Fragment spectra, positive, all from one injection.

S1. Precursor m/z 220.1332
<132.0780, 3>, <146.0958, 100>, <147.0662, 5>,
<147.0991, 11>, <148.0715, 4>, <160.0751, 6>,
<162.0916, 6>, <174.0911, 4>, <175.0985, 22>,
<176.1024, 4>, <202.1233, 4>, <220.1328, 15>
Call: Ion C13H18NO2+, likely [M+H]+ of C13H17NO2; structure open. Estimated probability 0.86. Observed at 5.4 min.
Peaks:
  220.1328 precursor
  175.0985 C11H13NO+•
  174.0911 C11H12NO+
  162.0916 C10H12NO+
  160.0751 C10H10NO+
  146.0958 C10H12N+

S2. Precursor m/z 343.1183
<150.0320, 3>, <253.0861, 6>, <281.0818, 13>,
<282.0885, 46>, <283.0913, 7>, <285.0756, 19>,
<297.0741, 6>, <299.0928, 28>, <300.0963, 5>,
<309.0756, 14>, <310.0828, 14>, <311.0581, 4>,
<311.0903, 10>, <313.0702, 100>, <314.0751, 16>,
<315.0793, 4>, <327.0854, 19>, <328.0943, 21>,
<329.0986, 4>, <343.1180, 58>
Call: Level 2: Scutellarein tetramethyl ether | C19H18O6 | [M+H]+ | c1c(OC)c(OC)c(OC)c2c(=O)cc(-c3ccc(OC)cc3)oc12. Compound class: Phenylpropanoids and polyketides / Flavonoids. Observed at 5.8 min.
Peaks:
  343.1180 precursor
  328.0943 C18H16O6+•
  327.0854 C18H15O6+
  313.0702 C17H13O6+
  311.0903 C18H15O5+
  310.0828 C18H14O5+•
  309.0756 C18H13O5+
  299.0928 C17H15O5+
  297.0741 C17H13O5+
  285.0756 C16H13O5+
  282.0885 C17H14O4+•
  281.0818 C17H13O4+
  253.0861 C16H13O3+

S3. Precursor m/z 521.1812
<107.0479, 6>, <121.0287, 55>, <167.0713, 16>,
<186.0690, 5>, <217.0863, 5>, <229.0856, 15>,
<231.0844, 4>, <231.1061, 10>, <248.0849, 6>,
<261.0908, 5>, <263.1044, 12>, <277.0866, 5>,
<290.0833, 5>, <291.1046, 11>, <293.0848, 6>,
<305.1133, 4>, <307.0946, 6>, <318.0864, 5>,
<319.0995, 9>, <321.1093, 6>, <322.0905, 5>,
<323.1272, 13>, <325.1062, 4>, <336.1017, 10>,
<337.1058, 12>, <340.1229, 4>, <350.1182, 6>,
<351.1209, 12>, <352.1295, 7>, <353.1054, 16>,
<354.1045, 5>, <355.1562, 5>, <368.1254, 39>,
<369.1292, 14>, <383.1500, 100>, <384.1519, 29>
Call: The ion is C29H29O9+. Estimated probability 0.93. Observed at 5.4 min.
Peaks:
  383.1500 C22H23O6+
  368.1254 C21H20O6+•
  351.1209 C21H19O5+
  337.1058 C20H17O5+
  325.1062 C19H17O5+
  323.1272 C20H19O4+
  321.1093 C20H17O4+
  319.0995 C13H19O9+
  307.0946 C19H15O4+
  293.0848 C11H17O9+
  277.0866 C18H13O3+
  263.1044 C18H15O2+
  261.0908 C18H13O2+
  229.0856 C14H13O3+
  217.0863 C13H13O3+
  121.0287 C7H5O2+
  107.0479 C7H7O+

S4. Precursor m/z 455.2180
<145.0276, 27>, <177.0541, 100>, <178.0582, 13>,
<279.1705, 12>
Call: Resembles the [M+H]+ spectrum of Diferuloyl putrescine (COc1cc(C=CC(=O)NCCCCNC(=O)C=Cc2ccc(O)c(OC)c2)ccc1O, m/z 441.2020); the precursor differs by +CH2. Ion C25H31N2O6+, neutral C25H30N2O6. Suggests one more CH2 (methylated form or homolog). The scaffold is a hypothesis. Observed at 4.7 min.
Peaks:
  279.1705 C15H23N2O3+
  177.0541 C10H9O3+
  145.0276 C9H5O2+

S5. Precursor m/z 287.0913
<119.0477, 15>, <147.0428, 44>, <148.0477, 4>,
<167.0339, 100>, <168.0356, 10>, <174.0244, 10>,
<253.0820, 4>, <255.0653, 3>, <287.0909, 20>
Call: Sakuranetin, C16H14O5, [M+H]+, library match (level 2). SMILES COc1cc(O)c2c(c1)OC(c1ccc(O)cc1)CC2=O. (Flavonoids). Observed at 4.2 min.
Peaks:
  287.0909 precursor
  167.0339 C8H7O4+
  147.0428 C9H7O2+

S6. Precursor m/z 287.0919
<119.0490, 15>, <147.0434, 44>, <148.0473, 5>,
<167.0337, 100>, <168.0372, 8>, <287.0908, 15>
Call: [M+H]+, C16H14O5, COc1cc(O)c2c(c1)OC(c1ccc(O)cc1)CC2=O, Sakuranetin [level 2]. Belongs to Flavonoids. Observed at 5.7 min.
Peaks:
  287.0908 precursor
  167.0337 C8H7O4+
  147.0434 C9H7O2+
  119.0490 C8H7O+

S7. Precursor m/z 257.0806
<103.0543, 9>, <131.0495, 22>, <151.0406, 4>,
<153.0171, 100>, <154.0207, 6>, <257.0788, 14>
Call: Neutral formula C15H12O4 ([M+H]+); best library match Pinocembrin, SMILES O=C1CC(c2ccccc2)Oc2cc(O)cc(O)c21. (Flavonoids). Observed at 5.7 min.
Peaks:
  257.0788 precursor
  153.0171 C7H5O4+
  131.0495 C9H7O+
  103.0543 C8H7+

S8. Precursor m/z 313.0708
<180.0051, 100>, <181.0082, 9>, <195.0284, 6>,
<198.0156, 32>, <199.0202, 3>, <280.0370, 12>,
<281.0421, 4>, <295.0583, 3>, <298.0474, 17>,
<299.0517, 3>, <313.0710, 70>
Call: Ion C17H13O6+, likely [M+H]+ of C17H12O6; structure open. Estimated probability 1.00. Observed at 5.2 min.
Candidates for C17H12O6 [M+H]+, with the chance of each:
  Betavulgarin, COc1c2c(cc3occ(-c4ccccc4O)c(=O)c13)OCO2, p=49%
  not listed, p=51%
Peaks:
  313.0710 precursor
  298.0474 C16H10O6+•
  198.0156 C8H6O6+•
  195.0284 C9H7O5+

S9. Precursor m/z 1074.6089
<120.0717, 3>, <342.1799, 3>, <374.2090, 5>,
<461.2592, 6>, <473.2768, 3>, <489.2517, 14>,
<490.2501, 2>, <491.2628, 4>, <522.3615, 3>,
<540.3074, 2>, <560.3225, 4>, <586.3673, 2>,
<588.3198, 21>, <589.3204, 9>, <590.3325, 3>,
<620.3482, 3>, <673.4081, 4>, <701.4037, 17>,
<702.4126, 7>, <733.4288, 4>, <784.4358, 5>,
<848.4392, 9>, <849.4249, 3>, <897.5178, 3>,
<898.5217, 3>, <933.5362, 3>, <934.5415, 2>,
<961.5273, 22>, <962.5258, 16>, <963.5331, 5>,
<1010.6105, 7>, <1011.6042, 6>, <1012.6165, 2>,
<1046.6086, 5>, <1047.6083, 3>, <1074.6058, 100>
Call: Ion C56H84N9O10S+, likely [M+H]+ of C56H83N9O10S; structure open. Class: Carboxylic acids and derivatives. Estimated probability 0.97. Observed at 6.5 min.
Candidates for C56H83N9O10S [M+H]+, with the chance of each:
  CCC(C)C1N=C(O)C(CC(C)C)N=C(O)C(CC[S+](C)[O-])N=C(O)C(C(C)CC)N=C(O)C(C(C)C)N=C(O)C(Cc2ccccc2)N=C(O)C(Cc2ccccc2)N=C(O)C2CCCN2C(=O)C2CCCN2C1=O, p=49%
  Cyclolinopeptide C, CCC(C)C1NC(=O)C(CC[S+](C)[O-])NC(=O)C(C(C)CC)NC(=O)C(C(C)C)NC(=O)C(Cc2ccccc2)NC(=O)C(Cc2ccccc2)NC(=O)C2CCCN2C(=O)C2CCCN2C(=O)C(C(C)CC)NC1=O, p=18%
  not listed, p=33%
Peaks:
  1074.6058 precursor
  1046.6086 C55H84N9O9S+

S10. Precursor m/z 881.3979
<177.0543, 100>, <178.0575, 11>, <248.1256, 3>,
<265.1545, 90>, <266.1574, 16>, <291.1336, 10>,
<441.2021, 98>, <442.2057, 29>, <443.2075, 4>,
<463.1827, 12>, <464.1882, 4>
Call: The ion is C48H57N4O12+. Class: Cinnamic acids and derivatives. Estimated probability 0.97. Observed at 4.5 min.
Peaks:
  291.1336 C15H19N2O4+
  265.1545 C14H21N2O3+
  177.0543 C10H9O3+

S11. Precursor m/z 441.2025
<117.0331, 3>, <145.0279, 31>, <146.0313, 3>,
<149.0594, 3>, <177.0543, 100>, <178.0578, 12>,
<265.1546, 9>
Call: [M+H]+ of Diferuloyl putrescine (C24H28N2O6); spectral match. COc1cc(C=CC(=O)NCCCCNC(=O)C=Cc2ccc(O)c(OC)c2)ccc1O. Compound class: Phenols. Observed at 4.5 min.
Peaks:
  265.1546 C14H21N2O3+
  177.0543 C10H9O3+ feruloyl acylium
  149.0594 C9H9O2+
  145.0279 C9H5O2+
  117.0331 C8H5O+

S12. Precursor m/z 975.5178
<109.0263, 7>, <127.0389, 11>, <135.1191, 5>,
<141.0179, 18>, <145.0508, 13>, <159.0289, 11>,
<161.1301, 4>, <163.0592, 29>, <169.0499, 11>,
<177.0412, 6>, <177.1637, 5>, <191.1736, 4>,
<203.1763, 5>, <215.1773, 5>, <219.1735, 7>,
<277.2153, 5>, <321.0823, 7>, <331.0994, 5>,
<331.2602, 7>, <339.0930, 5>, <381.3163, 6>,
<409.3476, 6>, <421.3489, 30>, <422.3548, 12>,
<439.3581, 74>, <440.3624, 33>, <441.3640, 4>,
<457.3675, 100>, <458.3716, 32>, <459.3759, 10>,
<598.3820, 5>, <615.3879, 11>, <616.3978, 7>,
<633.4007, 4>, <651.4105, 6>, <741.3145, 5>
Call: Ion C48H79O20+, likely [M+H]+ of C48H78O20; structure open. Estimated probability 0.95. Observed at 5.4 min.
Peaks:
  741.3145 C32H53O19+
  651.4105 C36H59O10+
  615.3879 C36H55O8+
  457.3675 C30H49O3+
  439.3581 C30H47O2+
  421.3489 C23H49O6+
  409.3476 C29H45O+
  381.3163 C27H41O+
  339.0930 C12H19O11+
  331.2602 C22H35O2+
  331.0994 C14H19O9+
  321.0823 C12H17O10+
  277.2153 C18H29O2+
  219.1735 C15H23O+
  177.1637 C13H21+
  169.0499 C8H9O4+
  163.0592 C6H11O5+
  159.0289 C6H7O5+
  141.0179 C6H5O4+
  127.0389 C6H7O3+

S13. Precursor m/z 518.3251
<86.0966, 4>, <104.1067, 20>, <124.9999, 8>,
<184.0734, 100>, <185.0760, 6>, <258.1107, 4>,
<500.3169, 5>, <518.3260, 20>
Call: Lipid: LPC 18:3 (C26H48NO7P, [M+H]+). Observed at 6.5 min.
Peaks:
  518.3260 precursor
  184.0734 C5H15NO4P+
  124.9999 C2H6O4P+
  104.1067 C5H14NO+
  86.0966 C5H12N+

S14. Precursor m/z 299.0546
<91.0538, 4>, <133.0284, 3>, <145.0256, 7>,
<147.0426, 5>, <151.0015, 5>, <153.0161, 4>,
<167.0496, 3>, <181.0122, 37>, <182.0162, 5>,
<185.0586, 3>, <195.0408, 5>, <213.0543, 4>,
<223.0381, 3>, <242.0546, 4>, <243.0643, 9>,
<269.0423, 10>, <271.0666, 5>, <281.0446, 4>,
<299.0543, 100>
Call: Ion C16H11O6+, likely [M+H]+ of C16H10O6; structure open. Estimated probability 0.95. Observed at 5.7 min.
Candidates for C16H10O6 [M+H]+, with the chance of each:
  Irisone B, O=c1c(-c2ccccc2O)coc2cc3c(c(O)c12)OCO3, p=13%
  not listed, p=87%
Peaks:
  299.0543 precursor
  281.0446 C16H9O5+
  269.0423 C15H9O5+
  243.0643 C14H11O4+
  213.0543 C13H9O3+
  185.0586 C12H9O2+
  181.0122 C8H5O5+
  167.0496 C12H7O+
  147.0426 C9H7O2+
  133.0284 C8H5O2+

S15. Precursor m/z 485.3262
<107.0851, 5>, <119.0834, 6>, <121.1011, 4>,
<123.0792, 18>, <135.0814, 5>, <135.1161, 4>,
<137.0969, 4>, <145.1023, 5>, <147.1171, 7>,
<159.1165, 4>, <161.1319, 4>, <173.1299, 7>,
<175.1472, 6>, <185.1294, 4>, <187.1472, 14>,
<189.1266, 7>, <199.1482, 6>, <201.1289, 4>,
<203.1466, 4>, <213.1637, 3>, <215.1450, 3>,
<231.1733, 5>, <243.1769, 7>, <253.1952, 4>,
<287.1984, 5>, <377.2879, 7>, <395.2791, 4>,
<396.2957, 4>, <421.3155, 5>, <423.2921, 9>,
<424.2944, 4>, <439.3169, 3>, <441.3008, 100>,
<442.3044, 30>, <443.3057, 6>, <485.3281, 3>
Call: The ion is C30H45O5+. Estimated probability 0.98. Observed at 6.1 min.
Candidates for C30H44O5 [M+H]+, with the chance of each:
  CC1(C(=O)O)CCC2(C)CCC3(C)C(=CC(=O)C4C5(C)CCC(=O)OC(C)(C)C5CCC43C)C2C1, p=9%
  CC1(C(=O)O)CCC2(C)CCC3(C)C(CC(=O)C4C5(C)C=C(O)C(=O)C(C)(C)C5CCC43C)C2C1, p=5%
  not listed, p=86%
Peaks:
  485.3281 precursor
  441.3008 C28H41O4+
  287.1984 C19H27O2+
  253.1952 C19H25+
  231.1733 C16H23O+
  199.1482 C15H19+
  189.1266 C13H17O+
  187.1472 C14H19+
  175.1472 C13H19+
  161.1319 C12H17+
  159.1165 C12H15+
  147.1171 C11H15+
  135.1161 C10H15+
  135.0814 C9H11O+
  123.0792 C8H11O+
  121.1011 C9H13+
  107.0851 C8H11+

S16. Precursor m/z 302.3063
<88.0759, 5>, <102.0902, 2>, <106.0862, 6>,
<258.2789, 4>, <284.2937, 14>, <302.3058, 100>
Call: The ion is C18H40NO2+. Estimated probability 1.00. Observed at 6.4 min.
Peaks:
  302.3058 precursor
  284.2937 C18H38NO+
  258.2789 C16H36NO+

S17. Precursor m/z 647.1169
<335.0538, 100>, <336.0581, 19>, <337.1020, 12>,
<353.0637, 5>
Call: The ion is C34H24NaO12+. Estimated probability 0.93. Observed at 5.3 min.

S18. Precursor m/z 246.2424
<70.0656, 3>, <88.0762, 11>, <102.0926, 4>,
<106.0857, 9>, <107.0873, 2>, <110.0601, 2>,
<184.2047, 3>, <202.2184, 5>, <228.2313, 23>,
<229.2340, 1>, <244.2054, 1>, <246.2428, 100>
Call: The ion is C14H32NO2+. Estimated probability 1.00. Observed at 5.1 min.
Peaks:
  246.2428 precursor
  228.2313 C14H30NO+
  184.2047 C12H26N+

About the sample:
Source given for the study: food metagenome
Mass spectrometer: maXis
Preparation in this study: Ethanol extraction of food samples; C18 reversed-phase UHPLC on a Bruker maXis Impact, positive-mode LC-MS/MS.
Sample: extract: ethanol; material: primate browse biscuit 57; method: C18 RP-UHPLC, positive mode, maXis Impact; food group: Grain_mixtures_zoo_foods_corn_base
Study: GFOP - Food - Plate15 grain
MassIVE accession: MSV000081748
